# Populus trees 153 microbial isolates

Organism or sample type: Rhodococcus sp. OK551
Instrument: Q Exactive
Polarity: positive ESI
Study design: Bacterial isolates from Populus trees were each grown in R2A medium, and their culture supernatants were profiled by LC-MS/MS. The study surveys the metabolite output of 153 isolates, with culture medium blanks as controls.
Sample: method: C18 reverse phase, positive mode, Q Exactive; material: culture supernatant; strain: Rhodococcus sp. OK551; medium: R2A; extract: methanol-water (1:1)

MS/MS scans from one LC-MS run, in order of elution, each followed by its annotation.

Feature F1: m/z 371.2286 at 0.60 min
> (110.071 | 15) (C5H8N3+)
> (112.076 | 13)
> (114.055 | 11)
> (116.071 | 17) (C5H10NO2+)
> (128.071 | 9)
> (129.066 | 21) (C5H9N2O2+)
> (129.102 | 198) (C6H13N2O+)
> (130.050 | 11)
> (130.086 | 254) (C6H12NO2+)
> (142.050 | 13)
> (147.113 | 376) (C6H15N2O2+)
> (148.116 | 13)
> (169.133 | 10)
> (174.087 | 9)
> (175.119 | 26) (C6H15N4O2+)
> (178.017 | 25)
> (183.150 | 9)
> (192.033 | 65)
> (197.129 | 139) (C10H17N2O2+)
> (207.077 | 13)
> (211.144 | 23) (C11H19N2O2+)
> (213.124 | 15)
> (215.139 | 12)
> (225.123 | 16) (C11H17N2O3+)
> (227.103 | 10)
> (239.151 | 10)
> (240.073 | 30)
> (260.198 | 11)
> (270.181 | 10)
> (270.193 | 15)
> (308.172 | 10)
> (310.188 | 13)
> (353.219 | 13)
> (354.116 | 11)
> (354.167 | 12)
> (371.229 | 1000) (precursor)
-> C17H31N4O5+; most likely C17H30N4O5 as [M+H]+. No structure assigned. Likely class: Polypeptides.
Possible structures for C17H30N4O5 [M+H]+ (probability): Pyroglutamylisoleucyllysine, CCC(C)C(NC(=O)C1CCC(=O)N1)C(=O)NC(CCCCN)C(=O)O: 24%; PyroGlu-Leu-Lys, CC(C)CC(NC(=O)C1CCC(=O)N1)C(=O)NC(CCCCN)C(=O)O: 18%; not listed: 58%

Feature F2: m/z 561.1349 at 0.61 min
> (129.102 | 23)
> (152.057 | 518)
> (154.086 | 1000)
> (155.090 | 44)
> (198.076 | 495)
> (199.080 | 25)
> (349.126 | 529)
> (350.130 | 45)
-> Unknown.

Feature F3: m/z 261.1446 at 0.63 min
> (102.055 | 76) (C4H8NO2+)
> (109.029 | 28)
> (127.039 | 29)
> (128.107 | 29)
> (129.066 | 90) (C5H9N2O2+)
> (130.050 | 103) (C5H8NO3+)
> (131.016 | 33)
> (132.102 | 453) (C6H14NO2+)
> (134.045 | 28)
> (141.066 | 34)
> (148.061 | 649) (C5H10NO4+)
> (166.050 | 229) (C8H8NO3+)
> (167.053 | 83)
> (167.082 | 20)
> (168.066 | 72) (C8H10NO3+)
> (169.069 | 24)
> (194.045 | 22)
> (197.129 | 1000) (C10H17N2O2+)
> (198.132 | 43)
> (212.056 | 176)
> (213.059 | 72)
> (214.053 | 50)
> (215.139 | 52) (C10H19N2O3+)
> (225.124 | 79) (C11H17N2O3+)
> (243.134 | 548) (C11H19N2O4+)
> (261.145 | 241) (precursor)
-> Composition C11H21N2O5+; not identified further. Likely class: Carboxylic acids and derivatives. May be an in-source fragment.

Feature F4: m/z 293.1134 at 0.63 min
> (107.049 | 253) (C7H7O+)
> (110.071 | 36)
> (130.065 | 31)
> (136.076 | 704) (C8H10NO+)
> (137.079 | 31)
> (148.043 | 21)
> (153.066 | 89) (C7H9N2O2+)
> (164.046 | 21)
> (177.022 | 24)
> (183.113 | 67)
> (201.102 | 29)
> (202.086 | 121) (C12H12NO2+)
> (213.103 | 22)
> (219.161 | 89)
> (231.113 | 75) (C13H15N2O2+)
> (247.108 | 1000) (C13H15N2O3+)
> (247.156 | 130)
> (248.112 | 82)
> (275.103 | 331) (C14H15N2O4+)
> (275.151 | 22)
> (276.107 | 37)
> (293.114 | 132) (precursor)
-> C14H17N2O5+; most likely C14H16N2O5 as [M+H]+. No structure assigned.
Possible structures for C14H16N2O5 [M+H]+ (probability): O=C(O)CCC1NC(=O)C(Cc2ccc(O)cc2)NC1=O (in silico): 17%; not listed: 83%

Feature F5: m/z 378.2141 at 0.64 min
> (102.055 | 31) (C4H8NO2+)
> (110.060 | 42) (C6H8NO+)
> (110.071 | 56) (C5H8N3+)
> (116.071 | 51) (C5H10NO2+)
> (122.071 | 90) (C6H8N3+)
> (124.087 | 79) (C6H10N3+)
> (127.039 | 76) (C6H7O3+)
> (128.071 | 72) (C6H10NO2+)
> (129.102 | 38) (C6H13N2O+)
> (148.061 | 41) (C5H10NO4+)
> (156.077 | 60) (C6H10N3O2+)
> (166.053 | 32)
> (167.154 | 177) (C10H19N2+)
> (168.050 | 32)
> (168.077 | 136) (C7H10N3O2+)
> (191.129 | 139) (C10H15N4+)
> (195.149 | 378) (C11H19N2O+)
> (201.124 | 33) (C9H17N2O3+)
> (215.139 | 35) (C10H19N2O3+)
> (219.124 | 451) (C11H15N4O+)
> (220.119 | 49) (C10H14N5O+)
> (223.144 | 295) (C12H19N2O2+)
> (235.156 | 30) (C12H19N4O+)
> (247.119 | 503) (C12H15N4O2+)
> (265.130 | 98) (C12H17N4O3+)
> (281.161 | 418) (C13H21N4O3+)
> (282.164 | 43)
> (293.150 | 53) (C15H21N2O4+)
> (295.141 | 33) (C13H19N4O4+)
> (317.113 | 34)
> (332.208 | 34) (C17H26N5O2+)
> (341.171 | 69)
> (360.120 | 66)
> (360.204 | 289) (C18H26N5O3+)
> (361.207 | 35)
> (378.214 | 1000) (precursor)
-> Tentative composition C18H28N5O4+.

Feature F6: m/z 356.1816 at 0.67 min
> (102.055 | 76) (C4H8NO2+)
> (116.071 | 161) (C5H10NO2+)
> (129.102 | 276) (C6H13N2O+)
> (130.050 | 121) (C5H8NO3+)
> (130.086 | 209) (C6H12NO2+)
> (147.077 | 84) (C5H11N2O3+)
> (147.113 | 111) (C6H15N2O2+)
> (153.139 | 710) (C9H17N2+)
> (160.060 | 60) (C6H10NO4+)
> (178.073 | 99)
> (181.134 | 550) (C10H17N2O+)
> (183.113 | 826) (C9H15N2O2+)
> (183.149 | 78) (C10H19N2O+)
> (191.082 | 122) (C10H11N2O2+)
> (195.113 | 187) (C10H15N2O2+)
> (209.092 | 165) (C10H13N2O3+)
> (209.129 | 900) (C11H17N2O2+)
> (211.108 | 330) (C10H15N2O3+)
> (213.124 | 91) (C10H17N2O3+)
> (222.124 | 67) (C11H16N3O2+)
> (223.108 | 83) (C11H15N2O3+)
> (224.078 | 565)
> (236.140 | 109) (C12H18N3O2+)
> (239.103 | 968) (C11H15N2O4+)
> (240.135 | 285) (C11H18N3O3+)
> (241.119 | 199) (C11H17N2O4+)
> (258.145 | 58) (C11H20N3O4+)
> (259.129 | 1000) (C11H19N2O5+)
> (271.037 | 75)
> (289.049 | 120)
> (315.064 | 116)
> (315.095 | 120)
> (337.187 | 98)
> (338.172 | 109) (C16H24N3O5+)
> (339.168 | 111)
> (356.182 | 972) (precursor)
-> C16H26N3O6+; most likely C16H25N3O6 as [M+H]+. No structure assigned.

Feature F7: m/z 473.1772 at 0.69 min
> (102.055 | 35)
> (118.086 | 73) (C5H12NO2+)
> (128.107 | 36)
> (129.102 | 59) (C6H13N2O+)
> (136.076 | 406) (C8H10NO+)
> (147.044 | 45) (C9H7O2+)
> (147.077 | 36)
> (148.061 | 151) (C5H10NO4+)
> (160.076 | 77) (C10H10NO+)
> (178.087 | 1000) (C10H12NO2+)
> (179.090 | 70)
> (183.113 | 52) (C9H15N2O2+)
> (183.149 | 54) (C10H19N2O+)
> (190.071 | 34)
> (199.108 | 220) (C9H15N2O3+)
> (215.140 | 66) (C10H19N2O3+)
> (227.103 | 357) (C10H15N2O4+)
> (229.119 | 164) (C10H17N2O4+)
> (241.082 | 37)
> (245.114 | 114) (C10H17N2O5+)
> (247.130 | 50) (C10H19N2O5+)
> (276.088 | 84) (C14H14NO5+)
> (289.118 | 49) (C15H17N2O4+)
> (307.129 | 70) (C15H19N2O5+)
> (311.124 | 309) (C14H19N2O6+)
> (312.127 | 33)
> (335.124 | 72) (C16H19N2O6+)
> (353.135 | 651) (C16H21N2O7+)
> (354.138 | 82)
> (356.146 | 121) (C17H24O8+•)
> (385.220 | 46)
> (385.258 | 48)
> (389.135 | 283) (C19H21N2O7+)
> (390.138 | 33)
> (437.214 | 40)
> (455.222 | 39)
-> C20H29N2O11+; most likely C20H28N2O11 as [M+H]+. No structure assigned. Likely class: Carboxylic acids and derivatives.

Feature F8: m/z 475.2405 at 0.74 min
> (102.055 | 30)
> (129.102 | 40)
> (130.050 | 113) (C5H8NO3+)
> (147.076 | 22)
> (148.061 | 146) (C5H10NO4+)
> (178.087 | 33)
> (185.165 | 537) (C10H21N2O+)
> (186.168 | 36)
> (199.071 | 20)
> (199.108 | 21)
> (201.124 | 25)
> (213.160 | 157) (C11H21N2O2+)
> (215.139 | 75) (C10H19N2O3+)
> (217.082 | 148) (C8H13N2O5+)
> (227.067 | 21)
> (228.051 | 40) (C9H10NO6+)
> (229.119 | 104) (C10H17N2O4+)
> (229.155 | 39)
> (245.077 | 125) (C9H13N2O6+)
> (247.129 | 54) (C10H19N2O5+)
> (263.088 | 1000) (C9H15N2O7+)
> (264.092 | 69)
> (307.129 | 77)
> (328.187 | 22)
> (354.138 | 29)
> (376.172 | 114) (C15H26N3O8+)
> (387.236 | 25)
-> C20H35N4O9+; most likely C20H34N4O9 as [M+H]+. No structure assigned.

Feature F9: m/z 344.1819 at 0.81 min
> (102.055 | 154) (C4H8NO2+)
> (116.071 | 94) (C5H10NO2+)
> (118.086 | 30)
> (127.087 | 66) (C6H11N2O+)
> (128.071 | 24)
> (130.050 | 53) (C5H8NO3+)
> (134.045 | 26)
> (146.093 | 559) (C5H12N3O2+)
> (147.096 | 55)
> (148.061 | 176) (C5H10NO4+)
> (155.082 | 45) (C7H11N2O2+)
> (169.098 | 21)
> (169.134 | 271) (C9H17N2O+)
> (170.081 | 42) (C8H12NO3+)
> (183.113 | 109) (C9H15N2O2+)
> (183.149 | 37)
> (197.092 | 479) (C9H13N2O3+)
> (197.129 | 149) (C10H17N2O2+)
> (198.076 | 65) (C9H12NO4+)
> (198.096 | 38)
> (199.108 | 844) (C9H15N2O3+)
> (200.111 | 49)
> (201.123 | 23)
> (211.108 | 48) (C10H15N2O3+)
> (211.144 | 21)
> (227.103 | 1000) (C10H15N2O4+)
> (228.107 | 65)
> (229.119 | 511) (C10H17N2O4+)
> (230.122 | 33)
> (231.098 | 110) (C9H15N2O5+)
> (245.114 | 76) (C10H17N2O5+)
> (247.129 | 135) (C10H19N2O5+)
> (325.159 | 88)
> (326.174 | 70)
> (344.182 | 333) (precursor)
-> C15H26N3O6+; most likely C15H25N3O6 as [M+H]+. No structure assigned. Likely class: Carboxylic acids and derivatives.
Possible structures for C15H25N3O6 [M+H]+ (probability): Pro-Glu-Val, CC(C)C(NC(=O)C(CCC(=O)O)NC(=O)C1CCCN1)C(=O)O: 43%; not listed: 57%

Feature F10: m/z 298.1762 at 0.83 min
> (100.076 | 26)
> (116.071 | 173) (C5H10NO2+)
> (123.080 | 22)
> (128.071 | 21)
> (136.076 | 24)
> (153.102 | 21)
> (155.118 | 26)
> (167.155 | 1000) (C10H19N2+)
> (168.158 | 71)
> (173.129 | 35)
> (177.103 | 181) (C10H13N2O+)
> (178.106 | 38)
> (179.118 | 43) (C10H15N2O+)
> (195.149 | 710) (C11H19N2O+)
> (196.153 | 45)
> (201.124 | 421) (C9H17N2O3+)
> (205.098 | 624) (C11H13N2O2+)
> (206.101 | 260)
> (209.129 | 37)
> (211.145 | 42) (C11H19N2O2+)
> (223.144 | 617) (C12H19N2O2+)
> (224.149 | 51)
> (226.155 | 25)
> (239.103 | 38)
> (252.135 | 24)
> (254.150 | 36)
> (279.134 | 33)
> (280.094 | 20)
> (280.139 | 20)
> (298.176 | 496) (precursor)
-> Tentative composition C14H24N3O4+.

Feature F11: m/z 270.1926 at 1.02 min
> (103.039 | 23)
> (118.086 | 299) (C5H12NO2+)
> (155.118 | 27)
> (183.113 | 1000) (C9H15N2O2+)
> (184.116 | 64)
> (211.108 | 81)
> (211.144 | 153) (C11H19N2O2+)
> (229.119 | 510)
> (230.122 | 39)
> (253.166 | 55) (C12H21N4O2+)
> (270.193 | 411) (precursor)
-> C12H24N5O2+; most likely C12H23N5O2 as [M+H]+. No structure assigned. Likely class: Carboxylic acids and derivatives.
Possible structures for C12H23N5O2 [M+H]+ (probability): cyclo(L-Leu-Arg), CC(C)CC1NC(=O)C(CCCNC(=N)N)NC1=O: 50%; CCC(C)C1NC(=O)C(CCCNC(=N)N)NC1=O (in silico): 6%; not listed: 44%

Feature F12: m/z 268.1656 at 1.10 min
> (125.071 | 23)
> (126.091 | 27)
> (209.129 | 1000) (C11H17N2O2+)
> (210.132 | 55)
> (226.127 | 42)
> (226.155 | 535) (C11H20N3O2+)
> (227.159 | 35)
> (250.155 | 33)
> (268.166 | 970) (precursor)
-> Composition C13H22N3O3+; not identified further. Likely class: Carboxylic acids and derivatives.

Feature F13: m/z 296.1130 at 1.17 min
> (100.039 | 115) (C4H6NO2+)
> (114.055 | 126) (C5H8NO2+)
> (115.054 | 146) (C9H7+)
> (116.071 | 110) (C5H10NO2+)
> (117.070 | 447) (C9H9+)
> (120.081 | 564) (C8H10N+)
> (130.050 | 1000) (C5H8NO3+)
> (133.065 | 292) (C9H9O+)
> (143.049 | 213) (C10H7O+)
> (144.081 | 118) (C10H10N+)
> (145.065 | 483) (C10H9O+)
> (160.076 | 358) (C10H10NO+)
> (161.060 | 266) (C10H9O2+)
> (162.092 | 117) (C10H12NO+)
> (164.093 | 165)
> (166.086 | 335) (C9H12NO2+)
> (168.081 | 155) (C12H10N+)
> (173.060 | 194) (C11H9O2+)
> (177.055 | 127) (C10H9O3+)
> (186.091 | 676) (C12H12NO+)
> (188.071 | 649) (C11H10NO2+)
> (189.055 | 157) (C11H9O3+)
> (198.091 | 173) (C13H12NO+)
> (202.086 | 311) (C12H12NO2+)
> (206.081 | 328) (C11H12NO3+)
> (214.086 | 782) (C13H12NO2+)
> (216.102 | 169) (C13H14NO2+)
> (230.081 | 353) (C13H12NO3+)
> (231.113 | 297)
> (232.097 | 217) (C13H14NO3+)
> (242.081 | 851) (C14H12NO3+)
> (248.092 | 368) (C13H14NO4+)
> (260.092 | 819) (C14H14NO4+)
> (277.119 | 117)
> (278.103 | 805) (C14H16NO5+)
> (296.113 | 943) (precursor)
-> Composition C14H18NO6+; not identified further.

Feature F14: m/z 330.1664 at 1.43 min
> (106.050 | 1000) (C3H8NO3+)
> (112.076 | 26)
> (116.071 | 29)
> (118.086 | 44) (C5H12NO2+)
> (126.092 | 23)
> (129.066 | 57) (C5H9N2O2+)
> (141.066 | 71) (C6H9N2O2+)
> (167.082 | 34)
> (172.097 | 27)
> (183.149 | 125) (C10H19N2O+)
> (197.129 | 888) (C10H17N2O2+)
> (198.132 | 47)
> (201.124 | 37)
> (211.145 | 45) (C11H19N2O2+)
> (217.130 | 28)
> (225.124 | 149) (C11H17N2O3+)
> (229.155 | 22)
> (264.135 | 20)
> (269.129 | 22)
> (271.165 | 46) (C13H23N2O4+)
> (294.146 | 79) (C14H20N3O4+)
> (295.166 | 21)
> (312.156 | 219) (C14H22N3O5+)
> (313.159 | 24)
> (330.166 | 60) (precursor)
-> C14H24N3O6+; most likely C14H23N3O6 as [M+H]+. No structure assigned.

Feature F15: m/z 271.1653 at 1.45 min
> (112.076 | 1000) (C6H10NO+)
> (112.112 | 25)
> (113.079 | 35)
> (174.113 | 133) (C8H16NO3+)
> (225.160 | 121) (C12H21N2O2+)
> (253.155 | 45) (C13H21N2O3+)
> (271.166 | 606) (precursor)
-> C13H23N2O4+; most likely C13H22N2O4 as [M+H]+. No structure assigned.

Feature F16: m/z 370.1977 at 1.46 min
> (100.076 | 35)
> (101.071 | 32)
> (102.055 | 39)
> (110.071 | 38)
> (116.071 | 43) (C5H10NO2+)
> (128.071 | 24)
> (129.102 | 101) (C6H13N2O+)
> (130.050 | 284) (C5H8NO3+)
> (141.102 | 35)
> (147.077 | 523) (C5H11N2O3+)
> (160.061 | 53) (C6H10NO4+)
> (167.155 | 1000) (C10H19N2+)
> (168.158 | 63)
> (173.093 | 26)
> (195.149 | 928) (C11H19N2O+)
> (196.153 | 37)
> (197.129 | 163) (C10H17N2O2+)
> (205.098 | 40)
> (206.101 | 21)
> (209.019 | 59)
> (223.108 | 52) (C11H15N2O3+)
> (223.144 | 919) (C12H19N2O2+)
> (224.148 | 91)
> (225.123 | 56) (C11H17N2O3+)
> (227.139 | 23)
> (240.135 | 74) (C11H18N3O3+)
> (255.134 | 25)
> (258.144 | 33)
> (273.145 | 413) (C12H21N2O5+)
> (274.148 | 36)
> (301.049 | 47)
> (329.075 | 46)
> (352.186 | 38)
> (353.171 | 80) (C17H25N2O6+)
> (354.239 | 58)
> (370.197 | 471) (precursor)
-> C17H28N3O6+; most likely C17H27N3O6 as [M+H]+. No structure assigned.

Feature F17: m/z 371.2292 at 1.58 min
> (129.102 | 1000) (C6H13N2O+)
> (130.050 | 74) (C5H8NO3+)
> (130.106 | 30)
> (132.102 | 51) (C6H14NO2+)
> (139.087 | 42) (C7H11N2O+)
> (141.102 | 21)
> (147.077 | 136) (C5H11N2O3+)
> (167.155 | 115) (C10H19N2+)
> (168.158 | 28)
> (195.113 | 47) (C10H15N2O2+)
> (195.149 | 115) (C11H19N2O+)
> (197.129 | 54) (C10H17N2O2+)
> (197.165 | 21)
> (222.124 | 261) (C11H16N3O2+)
> (223.108 | 84) (C11H15N2O3+)
> (223.127 | 26)
> (223.144 | 110) (C12H19N2O2+)
> (224.148 | 33)
> (240.135 | 952) (C11H18N3O3+)
> (241.139 | 52)
> (258.145 | 254) (C11H20N3O4+)
> (260.197 | 27)
> (270.181 | 22)
> (273.145 | 32)
> (335.209 | 37)
> (353.219 | 71) (C17H29N4O4+)
> (354.116 | 80)
> (354.166 | 22)
> (371.229 | 559) (precursor)
-> Composition C17H31N4O5+; not identified further.

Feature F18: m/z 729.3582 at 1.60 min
> (110.071 | 32)
> (124.087 | 348) (C6H10N3+)
> (129.102 | 30)
> (136.076 | 48) (C8H10NO+)
> (152.082 | 34)
> (183.149 | 34)
> (209.104 | 54) (C9H13N4O2+)
> (211.145 | 62) (C11H19N2O2+)
> (227.114 | 1000) (C9H15N4O3+)
> (233.129 | 66) (C13H17N2O2+)
> (235.119 | 64) (C11H15N4O2+)
> (242.129 | 143) (C14H16N3O+)
> (261.124 | 71) (C14H17N2O3+)
> (263.114 | 88) (C12H15N4O3+)
> (270.124 | 124) (C15H16N3O2+)
> (281.125 | 132)
> (315.146 | 29)
> (321.120 | 62)
> (338.146 | 250) (C14H20N5O5+)
> (340.187 | 57)
> (356.157 | 362) (C14H22N5O6+)
> (356.197 | 50) (C20H26N3O3+)
> (374.209 | 29)
> (422.202 | 32)
> (469.242 | 61)
> (475.255 | 36)
> (491.263 | 76)
> (503.251 | 106)
> (548.283 | 35)
> (566.294 | 213)
> (626.331 | 172) (C31H44N7O7+)
> (654.326 | 197) (C32H44N7O8+)
> (655.329 | 49)
> (711.348 | 138) (C34H47N8O9+)
> (712.346 | 28)
> (729.357 | 820) (precursor)
-> C34H49N8O10+; most likely C34H48N8O10 as [M+H]+. No structure assigned. Likely class: Polypeptides.
